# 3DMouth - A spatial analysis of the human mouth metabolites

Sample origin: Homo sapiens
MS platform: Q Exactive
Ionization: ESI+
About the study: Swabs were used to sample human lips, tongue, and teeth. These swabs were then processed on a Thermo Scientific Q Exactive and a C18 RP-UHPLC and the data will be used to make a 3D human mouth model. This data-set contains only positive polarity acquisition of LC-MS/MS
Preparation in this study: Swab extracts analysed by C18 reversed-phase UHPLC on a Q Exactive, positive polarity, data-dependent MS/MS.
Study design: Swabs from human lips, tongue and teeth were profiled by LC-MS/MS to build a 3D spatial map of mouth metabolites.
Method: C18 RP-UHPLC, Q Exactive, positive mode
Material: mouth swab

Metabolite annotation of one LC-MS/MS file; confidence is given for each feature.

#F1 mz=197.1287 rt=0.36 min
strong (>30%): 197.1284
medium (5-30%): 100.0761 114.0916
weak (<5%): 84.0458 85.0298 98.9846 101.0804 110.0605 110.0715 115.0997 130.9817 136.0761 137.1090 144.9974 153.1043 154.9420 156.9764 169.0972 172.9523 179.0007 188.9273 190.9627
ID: Composition C10H17N2O2+; not identified further.
Peaks: m/z 197.1284 C10H17N2O2+ precursor; m/z 169.0972 C8H13N2O2+ (loss of C2H4); m/z 136.0761 C8H10NO+ (loss of C2H7NO); m/z 114.0916 C6H12NO+ (loss of C4H5NO); m/z 110.0605 C6H8NO+ (loss of C4H9NO); m/z 100.0761 C5H10NO+ (loss of C5H7NO); m/z 85.0298 C4H5O2+ (loss of C6H12N2)

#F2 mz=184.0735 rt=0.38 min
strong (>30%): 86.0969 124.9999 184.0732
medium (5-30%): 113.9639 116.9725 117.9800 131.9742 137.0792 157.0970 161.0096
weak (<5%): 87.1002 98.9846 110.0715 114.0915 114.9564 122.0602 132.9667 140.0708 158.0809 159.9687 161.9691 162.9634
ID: Composition C5H15NO4P+; not identified further. Class: Organic phosphoric acids and derivatives.
Peaks: m/z 184.0732 C5H15NO4P+ precursor; m/z 124.9999 C2H6O4P+ (loss of C3H9N); m/z 98.9846 H4O4P+ (loss of C5H11N); m/z 86.0969 C5H12N+ (loss of H3PO4)

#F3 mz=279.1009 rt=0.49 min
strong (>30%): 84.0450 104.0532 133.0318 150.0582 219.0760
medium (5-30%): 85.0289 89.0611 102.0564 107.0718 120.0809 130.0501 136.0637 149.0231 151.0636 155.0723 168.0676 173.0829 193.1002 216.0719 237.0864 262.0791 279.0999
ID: Likely formula C10H18N2O5S ([M+H]+, ion C10H19N2O5S+). Class: Carboxylic acids and derivatives.
Peaks: m/z 279.0999 C10H19N2O5S+ precursor; m/z 193.1002 C7H17N2O2S+ (loss of C3H2O3); m/z 150.0582 C5H12NO2S+ (loss of C5H7NO3); m/z 149.0231 C8H5O3+ (loss of C2H14N2O2S); m/z 136.0637 C7H8N2O+•; m/z 133.0318 C5H9O2S+ (loss of C5H10N2O3); m/z 130.0501 C5H8NO3+ (loss of C5H11NO2S); m/z 120.0809 C8H10N+ (loss of C2H9NO5S); m/z 104.0532 C4H10NS+ (loss of C6H9NO5); m/z 85.0289 C4H5O2+ (loss of C6H14N2O3S); m/z 84.0450 C4H6NO+ (loss of C6H13NO4S)
Structure candidates for C10H18N2O5S [M+H]+, most likely first: gamma-Glutamylmethionine, CSCCC(NC(=O)CCC(N)C(=O)O)C(=O)O (0.11); something else (0.89)

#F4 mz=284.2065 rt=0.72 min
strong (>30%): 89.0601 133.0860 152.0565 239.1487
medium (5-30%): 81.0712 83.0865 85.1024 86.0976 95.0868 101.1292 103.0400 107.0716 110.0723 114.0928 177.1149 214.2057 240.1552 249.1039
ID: Composition C12H30NO6+; not identified further. Class: Organooxygen compounds.
Peaks: m/z 239.1487 C10H23O6+ (loss of C2H7N); m/z 152.0565 C4H10NO5+ (loss of C8H20O); m/z 107.0716 C4H11O3+ (loss of C8H19NO3); m/z 103.0400 C4H7O3+ (loss of C8H23NO3); m/z 95.0868 C7H11+ (loss of C5H19NO6); m/z 89.0601 C4H9O2+ (loss of C8H21NO4); m/z 85.1024 C6H13+ (loss of C6H17NO6); m/z 83.0865 C6H11+; m/z 81.0712 C6H9+

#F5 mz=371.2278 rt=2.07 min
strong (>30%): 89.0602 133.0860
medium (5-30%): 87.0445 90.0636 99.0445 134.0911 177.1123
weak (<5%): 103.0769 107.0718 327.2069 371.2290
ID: Composition C16H35O9+; not identified further. Class: Organooxygen compounds.
Peaks: m/z 371.2290 C16H35O9+ precursor; m/z 177.1123 C8H17O4+ (loss of C8H18O5); m/z 99.0445 C5H7O2+; m/z 89.0602 C4H9O2+; m/z 87.0445 C4H7O2+

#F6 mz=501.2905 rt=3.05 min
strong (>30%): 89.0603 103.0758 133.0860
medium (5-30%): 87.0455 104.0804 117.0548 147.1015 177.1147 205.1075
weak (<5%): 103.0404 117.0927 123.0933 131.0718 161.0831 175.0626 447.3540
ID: Composition C22H45O12+; not identified further. Another ion of the same compound would help confirm this.
Peaks: m/z 205.1075 C9H17O5+; m/z 147.1015 C7H15O3+; m/z 117.0548 C5H9O3+; m/z 103.0758 C5H11O2+; m/z 89.0603 C4H9O2+

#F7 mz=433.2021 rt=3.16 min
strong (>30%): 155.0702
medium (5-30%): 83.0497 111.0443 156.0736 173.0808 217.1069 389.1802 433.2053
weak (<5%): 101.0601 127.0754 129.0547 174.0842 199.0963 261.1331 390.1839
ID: Unassigned.

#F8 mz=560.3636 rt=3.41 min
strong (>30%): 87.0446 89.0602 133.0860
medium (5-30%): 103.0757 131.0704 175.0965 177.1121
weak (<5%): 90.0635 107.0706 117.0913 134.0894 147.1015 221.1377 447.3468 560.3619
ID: Likely formula C25H50O12 ([M+NH4]+, ion C25H54NO12+). Class: Organooxygen compounds.
Peaks: m/z 560.3619 C25H54NO12+ precursor; m/z 177.1121 C8H17O4+; m/z 175.0965 C8H15O4+; m/z 147.1015 C7H15O3+; m/z 131.0704 C6H11O3+; m/z 103.0757 C5H11O2+; m/z 89.0602 C4H9O2+; m/z 87.0446 C4H7O2+
Structure candidates for C25H50O12 [M+NH4]+, most likely first: C=CCOCCOCCOCCOCCOCCOCCOCCOCCOCCOCCOCCO (0.44); CC(C)(C)OC(=O)CCOCCOCCOCCOCCOCCOCCOCCOCCOCCO (0.05); C=C(C)OCCOCCOCCOCCOCCOCCOCCOCCOCCOCCOCCO (in silico) (0.03); something else (0.48)

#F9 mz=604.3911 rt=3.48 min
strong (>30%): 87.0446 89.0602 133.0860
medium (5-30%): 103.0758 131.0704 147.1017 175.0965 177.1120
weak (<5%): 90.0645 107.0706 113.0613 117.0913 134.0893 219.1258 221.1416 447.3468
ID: Likely formula C27H54O13 ([M+NH4]+, ion C27H58NO13+).
Peaks: m/z 177.1120 C8H17O4+; m/z 175.0965 C8H15O4+; m/z 147.1017 C7H15O3+; m/z 131.0704 C6H11O3+; m/z 117.0913 C6H13O2+; m/z 103.0758 C5H11O2+; m/z 89.0602 C4H9O2+; m/z 87.0446 C4H7O2+
Structure candidates for C27H54O13 [M+NH4]+, most likely first: CC(C)(C)OC(=O)CCOCCOCCOCCOCCOCCOCCOCCOCCOCCOCCO (0.29); C=CCOCCOCCOCCOCCOCCOCCOCCOCCOCCOCCOCCOCCO (0.14); COC(=O)CCOCCOCCOCCOCCOCCOCCOCCOCCOCCOCCOC(C)C (0.08); something else (0.49)

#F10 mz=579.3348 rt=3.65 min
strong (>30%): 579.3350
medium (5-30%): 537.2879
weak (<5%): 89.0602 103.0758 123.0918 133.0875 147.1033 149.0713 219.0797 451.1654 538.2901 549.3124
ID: Likely formula C26H52O12 ([M+Na]+, ion C26H52NaO12+). Class: Organooxygen compounds. Another ion of the same compound would help confirm this.
Peaks: m/z 579.3350 C26H52NaO12+ precursor; m/z 537.2879 C23H46NaO12+ (loss of C3H6); m/z 103.0758 C5H11O2+; m/z 89.0602 C4H9O2+

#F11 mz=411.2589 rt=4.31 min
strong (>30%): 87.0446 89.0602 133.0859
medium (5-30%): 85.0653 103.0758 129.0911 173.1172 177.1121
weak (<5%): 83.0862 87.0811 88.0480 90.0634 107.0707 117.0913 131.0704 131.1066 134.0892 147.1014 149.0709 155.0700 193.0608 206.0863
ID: Likely formula C19H38O9 ([M+H]+, ion C19H39O9+). Class: Organooxygen compounds.
Peaks: m/z 177.1121 C8H17O4+; m/z 173.1172 C9H17O3+; m/z 129.0911 C7H13O2+; m/z 117.0913 C6H13O2+; m/z 103.0758 C5H11O2+; m/z 89.0602 C4H9O2+; m/z 87.0446 C4H7O2+; m/z 85.0653 C5H9O+
Structure candidates for C19H38O9 [M+H]+, most likely first: C=CCOCCOCCOCCOCCOCCOCCOCCOCCO (0.41); C=C(C)OCCOCCOCCOCCOCCOCCOCCOCCO (0.05); something else (0.54)

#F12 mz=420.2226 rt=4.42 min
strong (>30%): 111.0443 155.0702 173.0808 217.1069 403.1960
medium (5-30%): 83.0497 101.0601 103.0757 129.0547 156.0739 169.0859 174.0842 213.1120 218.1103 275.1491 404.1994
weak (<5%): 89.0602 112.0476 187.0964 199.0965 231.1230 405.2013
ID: Likely formula C19H30O9 ([M+NH4]+, ion C19H34NO9+).
Peaks: m/z 403.1960 C19H31O9+ (loss of NH3); m/z 275.1491 C13H23O6+ (loss of C6H11NO3); m/z 231.1230 C11H19O5+ (loss of C8H15NO4); m/z 217.1069 C10H17O5+; m/z 213.1120 C11H17O4+; m/z 199.0965 C10H15O4+; m/z 187.0964 C9H15O4+; m/z 173.0808 C8H13O4+; m/z 169.0859 C9H13O3+; m/z 129.0547 C6H9O3+; m/z 111.0443 C6H7O2+; m/z 103.0757 C5H11O2+; m/z 101.0601 C5H9O2+; m/z 89.0602 C4H9O2+; m/z 83.0497 C5H7O+

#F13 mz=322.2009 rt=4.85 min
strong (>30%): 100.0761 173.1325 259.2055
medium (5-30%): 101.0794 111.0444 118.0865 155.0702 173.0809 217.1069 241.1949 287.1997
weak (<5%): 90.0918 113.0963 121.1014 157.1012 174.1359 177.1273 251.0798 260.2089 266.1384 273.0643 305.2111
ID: Likely formula C18H27NO4 ([M+H]+, ion C18H28NO4+).
Peaks: m/z 266.1384 C14H20NO4+ (loss of C4H8); m/z 173.1325 C13H17+ (loss of C5H11NO4); m/z 173.0809 C8H13O4+ (loss of C10H15N); m/z 118.0865 C5H12NO2+; m/z 111.0444 C6H7O2+; m/z 100.0761 C5H10NO+

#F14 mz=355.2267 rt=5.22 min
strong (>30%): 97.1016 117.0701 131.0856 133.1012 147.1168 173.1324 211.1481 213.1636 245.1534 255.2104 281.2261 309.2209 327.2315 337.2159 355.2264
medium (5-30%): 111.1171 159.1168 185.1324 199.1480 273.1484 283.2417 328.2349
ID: Composition C23H31O3+; not identified further.
Peaks: m/z 355.2264 C23H31O3+ precursor; m/z 337.2159 C23H29O2+ (loss of H2O); m/z 327.2315 C22H31O2+ (loss of CO); m/z 309.2209 C22H29O+ (loss of CH2O2); m/z 283.2417 C21H31+ (loss of C2O3); m/z 281.2261 C21H29+ (loss of C2H2O3); m/z 273.1484 C17H21O3+ (loss of C6H10); m/z 255.2104 C19H27+ (loss of C4H4O3); m/z 245.1534 C16H21O2+ (loss of C7H10O); m/z 213.1636 C16H21+ (loss of C7H10O3); m/z 211.1481 C16H19+ (loss of C7H12O3); m/z 199.1480 C15H19+ (loss of C8H12O3); m/z 185.1324 C14H17+ (loss of C9H14O3); m/z 173.1324 C13H17+ (loss of C10H14O3); m/z 159.1168 C12H15+ (loss of C11H16O3); m/z 147.1168 C11H15+; m/z 131.0856 C10H11+; m/z 117.0701 C9H9+; m/z 111.1171 C8H15+; m/z 97.1016 C7H13+

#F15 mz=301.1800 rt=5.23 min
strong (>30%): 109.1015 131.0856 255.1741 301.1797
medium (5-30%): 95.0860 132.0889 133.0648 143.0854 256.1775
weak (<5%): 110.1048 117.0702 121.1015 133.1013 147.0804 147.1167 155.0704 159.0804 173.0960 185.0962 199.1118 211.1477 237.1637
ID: Composition C19H25O3+; not identified further. Class: Prenol lipids.
Peaks: m/z 301.1797 C19H25O3+ precursor; m/z 255.1741 C18H23O+ (loss of CH2O2); m/z 237.1637 C18H21+ (loss of CH2O2 + H2O); m/z 211.1477 C16H19+ (loss of C3H6O3); m/z 199.1118 C14H15O+ (loss of C5H10O2); m/z 185.0962 C13H13O+ (loss of C6H12O2); m/z 173.0960 C12H13O+ (loss of C7H12O2); m/z 159.0804 C11H11O+ (loss of C8H14O2); m/z 147.1167 C11H15+ (loss of C8H10O3); m/z 147.0804 C10H11O+ (loss of C9H14O2); m/z 143.0854 C11H11+ (loss of C8H14O3); m/z 133.0648 C9H9O+ (loss of C10H16O2); m/z 131.0856 C10H11+ (loss of C9H14O3); m/z 121.1015 C9H13+ (loss of C10H12O3); m/z 117.0702 C9H9+ (loss of C10H16O3); m/z 109.1015 C8H13+ (loss of C11H12O3); m/z 95.0860 C7H11+

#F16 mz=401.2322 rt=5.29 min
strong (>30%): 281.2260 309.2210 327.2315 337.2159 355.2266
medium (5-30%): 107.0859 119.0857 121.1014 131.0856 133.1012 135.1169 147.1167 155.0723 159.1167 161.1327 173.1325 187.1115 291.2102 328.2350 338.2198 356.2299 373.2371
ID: Composition C24H33O5+; not identified further.
Peaks: m/z 373.2371 C23H33O4+ (loss of CO); m/z 355.2266 C23H31O3+ (loss of CH2O2); m/z 337.2159 C23H29O2+ (loss of CH2O2 + H2O); m/z 327.2315 C22H31O2+ (loss of C2H2O3); m/z 309.2210 C22H29O+ (loss of C2H4O4); m/z 291.2102 C22H27+ (loss of C2H6O5); m/z 281.2260 C21H29+ (loss of C3H4O5); m/z 187.1115 C13H15O+; m/z 173.1325 C13H17+; m/z 161.1327 C12H17+; m/z 159.1167 C12H15+; m/z 147.1167 C11H15+; m/z 135.1169 C10H15+; m/z 131.0856 C10H11+; m/z 121.1014 C9H13+; m/z 119.0857 C9H11+; m/z 107.0859 C8H11+

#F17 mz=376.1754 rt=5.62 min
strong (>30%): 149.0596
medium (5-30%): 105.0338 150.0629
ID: [M+NH4]+ of C20H22O6: Triethylene glycol dibenzoate, O=C(OCCOCCOCCOC(=O)c1ccccc1)c1ccccc1. Class: Benzene and substituted derivatives.
Peaks: m/z 149.0596 C9H9O2+ (piece *CCOC(=O)c1ccccc1); m/z 105.0338 C7H5O+ benzoyl
Structure candidates for C20H22O6 [M+NH4]+, most likely first: Triethylene glycol dibenzoate, O=C(OCCOCCOCCOC(=O)c1ccccc1)c1ccccc1 (0.97); something else (0.03)

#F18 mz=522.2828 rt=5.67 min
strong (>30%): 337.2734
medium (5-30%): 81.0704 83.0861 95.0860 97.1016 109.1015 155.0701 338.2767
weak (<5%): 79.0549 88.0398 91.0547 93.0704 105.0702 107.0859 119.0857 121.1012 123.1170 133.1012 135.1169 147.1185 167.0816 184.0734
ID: Composition C24H45NO9P+; not identified further. Class: Glycerophospholipids.
Peaks: m/z 337.2734 C21H37O3+ (loss of C3H8NO6P); m/z 184.0734 C5H15NO4P+; m/z 123.1170 C9H15+; m/z 109.1015 C8H13+; m/z 107.0859 C8H11+; m/z 97.1016 C7H13+; m/z 95.0860 C7H11+; m/z 93.0704 C7H9+; m/z 88.0398 C3H6NO2+; m/z 83.0861 C6H11+; m/z 81.0704 C6H9+

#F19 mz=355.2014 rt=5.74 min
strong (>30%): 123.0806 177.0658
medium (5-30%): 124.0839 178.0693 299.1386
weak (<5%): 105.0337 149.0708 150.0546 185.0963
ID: Composition C21H27N2O3+; not identified further.
Peaks: m/z 299.1386 C17H19N2O3+ (loss of C4H8); m/z 177.0658 C9H9N2O2+ (loss of C12H18O); m/z 123.0806 C8H11O+

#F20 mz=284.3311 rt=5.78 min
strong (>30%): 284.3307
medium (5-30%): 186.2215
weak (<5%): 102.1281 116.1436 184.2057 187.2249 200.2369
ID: Best ion formula, uncertain: C19H42N+.
Peaks: m/z 284.3307 C19H42N+ precursor; m/z 186.2215 C12H28N+ (loss of C7H14); m/z 102.1281 C6H16N+ (loss of C13H26)
